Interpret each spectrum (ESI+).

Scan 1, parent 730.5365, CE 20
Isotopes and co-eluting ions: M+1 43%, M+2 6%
601.5223 100 C39H69O4+ loss of CH8NO4P
602.5233 36
602.4808 23 C37H64NO5+ loss of C3H13O3P
601.6446 18
341.9264 10
175.1518 9
324.1598 7 C20H22NO3+
184.0710 5
601.4327 5
603.5085 5 C35H72O5P+ loss of C5H5NO3
123.1132 5
109.1022 4 C8H13+
135.1190 4
603.5451 4
615.4235 3
263.2270 2
Interpretation: Composition C40H77NO8P+; not identified further. Class: Glycerophospholipids. RT = 4.2 min.
Chance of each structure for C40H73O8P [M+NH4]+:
  0.30 CCCCCC=CCC=CCCCCCCCC(=O)OC(COC(=O)CCCCCCCC=CCCCCCCCC)COP(=O)(O)OC
  0.70 something else

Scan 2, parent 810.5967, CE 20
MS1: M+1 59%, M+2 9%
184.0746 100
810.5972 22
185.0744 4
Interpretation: C46H85NO8P+; most likely C46H84NO8P as [M+H]+. No structure assigned. Class: Glycerophospholipids. RT = 4.4 min

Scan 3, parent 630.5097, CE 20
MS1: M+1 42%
335.2585 100 C21H35O3+
335.2454 43 C20H33NO3+•
336.2617 22
595.4745 15 C39H63O4+ loss of H2O + NH3
261.2209 15 C18H29O+
135.1196 11
109.1007 10 C8H13+
107.0862 7 C8H11+
159.1168 6 C12H15+
337.2732 6 C21H37O3+
133.0995 5
145.1007 5 C11H13+
259.2035 5
121.1010 5 C9H13+
261.2309 5
596.4799 5
119.0855 5 C9H11+
149.1343 4
244.2180 4
161.1352 4
175.1481 4
121.1069 4
123.1211 4
614.4846 3
147.1146 3
333.2400 3
163.1458 3
151.1388 3
Interpretation: Composition C39H68NO5+; not identified further. Class: Glycerolipids. RT = 4.4 min

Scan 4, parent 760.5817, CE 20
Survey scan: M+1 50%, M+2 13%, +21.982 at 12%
184.0733 100 C5H15NO4P+
760.5826 21 C42H83NO8P+ (precursor)
185.0765 6
Interpretation: C42H83NO8P+; most likely C42H82NO8P as [M+H]+. No structure assigned. Class: Glycerophospholipids. RT = 4.5 min

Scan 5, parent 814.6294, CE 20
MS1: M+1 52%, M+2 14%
184.0721 100 C5H15NO4P+
814.6255 32 C46H89NO8P+ (precursor)
185.0759 3
Interpretation: C46H89NO8P+; most likely C46H88NO8P as [M+H]+. No structure assigned. Class: Glycerophospholipids. RT = 5.1 min

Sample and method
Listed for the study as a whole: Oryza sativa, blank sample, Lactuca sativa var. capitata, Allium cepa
Instrument: Waters Xevo G2 Q-Tof
Sample: cultivar: Tsurunoko; tissue: seed; organism: Glycine max
Title: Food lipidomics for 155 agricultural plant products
